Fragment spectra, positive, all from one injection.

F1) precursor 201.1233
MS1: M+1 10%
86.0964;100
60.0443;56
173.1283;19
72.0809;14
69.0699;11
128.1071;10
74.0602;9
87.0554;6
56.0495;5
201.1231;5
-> Composition C9H17N2O3+; not identified further. Estimated probability 1.00. Retention time: 4.4 min. CE 50.
Possible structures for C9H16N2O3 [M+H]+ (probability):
Cyclo-(Ile-Ser), CCC(C)C1NC(=O)C(CO)NC1=O: 15%
CC(C)CC1N=C(O)C(CO)N=C1O: 14%
other: 71%
Peak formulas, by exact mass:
m/z 201.1231 C9H17N2O3+ (precursor)
m/z 173.1283 C8H17N2O2+ loss of CO
m/z 128.1071 C7H14NO+ loss of C2H3NO2
m/z 87.0554 C3H7N2O+
m/z 86.0964 C5H12N+
m/z 74.0602 C3H8NO+
m/z 72.0809 C4H10N+
m/z 69.0699 C5H9+
m/z 60.0443 C2H6NO+
m/z 56.0495 C3H6N+

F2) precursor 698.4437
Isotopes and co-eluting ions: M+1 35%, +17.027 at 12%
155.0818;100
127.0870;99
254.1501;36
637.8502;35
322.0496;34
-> No confident match or formula. Retention time: 4.4 min. CE 50.

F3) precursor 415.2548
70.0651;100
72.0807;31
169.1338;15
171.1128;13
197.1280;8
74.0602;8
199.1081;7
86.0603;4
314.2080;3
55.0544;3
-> C19H35N4O6+; most likely C19H34N4O6 as [M+H]+. No structure assigned. Estimated probability 1.00. Retention time: 4.4 min. CE 50.
Possible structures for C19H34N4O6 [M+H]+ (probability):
CC(C)C(NC(=O)C(NC(=O)C1CCCN1C(=O)C(N)C(C)O)C(C)C)C(=O)O (in silico): 21%
other: 79%
Peak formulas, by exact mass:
m/z 199.1081 C9H15N2O3+
m/z 197.1280 C10H17N2O2+
m/z 171.1128 C8H15N2O2+
m/z 169.1338 C9H17N2O+
m/z 86.0603 C4H8NO+
m/z 74.0602 C3H8NO+
m/z 72.0807 C4H10N+
m/z 70.0651 C4H8N+

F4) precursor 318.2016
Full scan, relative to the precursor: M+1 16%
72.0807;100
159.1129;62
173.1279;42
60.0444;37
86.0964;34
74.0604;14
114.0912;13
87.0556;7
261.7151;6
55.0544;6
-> C14H28N3O5+; most likely C14H27N3O5 as [M+H]+. No structure assigned. Estimated probability 1.00. Retention time: 4.4 min. CE 50.
Possible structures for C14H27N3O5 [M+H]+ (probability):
Ser-Val-Leu, CC(C)CC(NC(=O)C(NC(=O)C(N)CO)C(C)C)C(=O)O: 12%
Ser-Leu-Val, CC(C)CC(NC(=O)C(N)CO)C(=O)NC(C(=O)O)C(C)C: 6%
Ser-Val-Ile, CCC(C)C(NC(=O)C(NC(=O)C(N)CO)C(C)C)C(=O)O: 4%
other: 78%
Peak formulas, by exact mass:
m/z 173.1279 C8H17N2O2+
m/z 159.1129 C7H15N2O2+
m/z 114.0912 C6H12NO+
m/z 87.0556 C3H7N2O+
m/z 86.0964 C5H12N+
m/z 74.0604 C3H8NO+
m/z 72.0807 C4H10N+
m/z 60.0444 C2H6NO+
m/z 55.0544 C4H7+

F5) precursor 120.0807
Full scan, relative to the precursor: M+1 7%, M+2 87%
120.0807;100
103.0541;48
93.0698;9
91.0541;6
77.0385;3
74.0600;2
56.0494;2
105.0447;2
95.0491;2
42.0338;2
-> Composition C8H10N+; not identified further. Estimated probability 1.00. Retention time: 4.4 min. CE 50.
Peak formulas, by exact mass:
m/z 120.0807 C8H10N+ (precursor)
m/z 103.0541 C8H7+ loss of NH3
m/z 93.0698 C7H9+ loss of HCN
m/z 91.0541 C7H7+ loss of CH3N
m/z 77.0385 C6H5+ loss of C2H5N
m/z 56.0494 C3H6N+ loss of C5H4

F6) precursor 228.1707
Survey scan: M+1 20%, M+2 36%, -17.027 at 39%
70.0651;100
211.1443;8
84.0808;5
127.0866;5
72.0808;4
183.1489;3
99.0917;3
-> Composition C11H22N3O2+; not identified further. Estimated probability 0.99. Retention time: 4.4 min. CE 50.
Possible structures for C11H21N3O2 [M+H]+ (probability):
CC(C)CC1NC(=O)C(CCCN)NC1=O (in silico): 7%
3-(4-aminobutyl)-6-propan-2-ylpiperazine-2,5-dione, CC(C)C1NC(=O)C(CCCCN)NC1=O (in silico): 4%
other: 89%
Peak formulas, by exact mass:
m/z 211.1443 C11H19N2O2+ loss of NH3
m/z 127.0866 C6H11N2O+
m/z 84.0808 C5H10N+
m/z 72.0808 C4H10N+
m/z 70.0651 C4H8N+

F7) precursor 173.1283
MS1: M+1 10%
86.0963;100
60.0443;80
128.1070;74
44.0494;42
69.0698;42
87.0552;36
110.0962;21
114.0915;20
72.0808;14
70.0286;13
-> Composition C8H17N2O2+; not identified further. Estimated probability 0.95. Retention time: 4.4 min. CE 50.
Peak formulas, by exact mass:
m/z 128.1070 C7H14NO+ loss of CH3NO
m/z 114.0915 C6H12NO+ loss of C2H5NO
m/z 110.0962 C7H12N+ loss of CH5NO2
m/z 87.0552 C3H7N2O+ loss of C5H10O
m/z 86.0963 C5H12N+ loss of C3H5NO2
m/z 72.0808 C4H10N+
m/z 70.0286 C3H4NO+
m/z 69.0698 C5H9+
m/z 60.0443 C2H6NO+
m/z 44.0494 C2H6N+

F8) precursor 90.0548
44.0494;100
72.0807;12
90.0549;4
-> Composition C3H8NO2+; not identified further. Possibly formed in the source. Estimated probability 1.00. Retention time: 4.4 min. CE 50.
Peak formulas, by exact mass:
m/z 90.0549 C3H8NO2+ (precursor)
m/z 44.0494 C2H6N+ loss of CH2O2

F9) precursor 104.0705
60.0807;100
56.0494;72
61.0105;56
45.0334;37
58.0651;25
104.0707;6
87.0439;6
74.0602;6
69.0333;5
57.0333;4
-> C4H10NO2+; most likely C4H9NO2 as [M+H]+. No structure assigned. Estimated probability 0.98. Retention time: 4.4 min. CE 50.
Peak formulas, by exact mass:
m/z 104.0707 C4H10NO2+ (precursor)
m/z 87.0439 C4H7O2+ loss of NH3
m/z 74.0602 C3H8NO+ loss of CH2O
m/z 69.0333 C4H5O+ loss of H2O + NH3
m/z 60.0807 C3H10N+ loss of CO2
m/z 58.0651 C3H8N+ loss of CH2O2
m/z 57.0333 C3H5O+ loss of CH5NO
m/z 56.0494 C3H6N+ loss of CH4O2
m/z 45.0334 C2H5O+ loss of C2H5NO

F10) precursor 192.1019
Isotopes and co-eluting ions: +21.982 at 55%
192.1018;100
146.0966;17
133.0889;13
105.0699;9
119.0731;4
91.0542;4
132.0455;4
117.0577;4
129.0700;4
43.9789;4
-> Composition C11H14NO2+; not identified further. Estimated probability 0.96. Retention time: 4.4 min. CE 50.
Peak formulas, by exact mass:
m/z 192.1018 C11H14NO2+ (precursor)
m/z 146.0966 C10H12N+ loss of CH2O2
m/z 129.0700 C10H9+ loss of CH5NO2
m/z 119.0731 C8H9N+•
m/z 117.0577 C8H7N+•
m/z 105.0699 C8H9+ loss of C3H5NO2
m/z 91.0542 C7H7+

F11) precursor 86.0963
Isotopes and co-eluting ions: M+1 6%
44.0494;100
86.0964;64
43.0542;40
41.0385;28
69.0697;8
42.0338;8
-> Composition C5H12N+; not identified further. Estimated probability 1.00. Retention time: 4.4 min. CE 50.
Peak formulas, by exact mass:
m/z 86.0964 C5H12N+ (precursor)
m/z 69.0697 C5H9+ loss of NH3
m/z 44.0494 C2H6N+ loss of C3H6
m/z 43.0542 C3H7+ loss of C2H5N
m/z 42.0338 C2H4N+ loss of C3H8
m/z 41.0385 C3H5+ loss of C2H7N

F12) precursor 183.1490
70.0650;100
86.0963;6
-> Composition C10H19N2O+; not identified further. Estimated probability 1.00. Retention time: 4.4 min. CE 50.
Peak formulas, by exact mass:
m/z 86.0963 C5H12N+ loss of C5H7NO
m/z 70.0650 C4H8N+

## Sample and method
Organism or sample type: Escherichia coli
MS platform: Thermo Orbitrap Exploris 240
Sample metadata: strain: clinical isolate; material: culture supernatant; time: 4 h; dose: 4x MIC
Project: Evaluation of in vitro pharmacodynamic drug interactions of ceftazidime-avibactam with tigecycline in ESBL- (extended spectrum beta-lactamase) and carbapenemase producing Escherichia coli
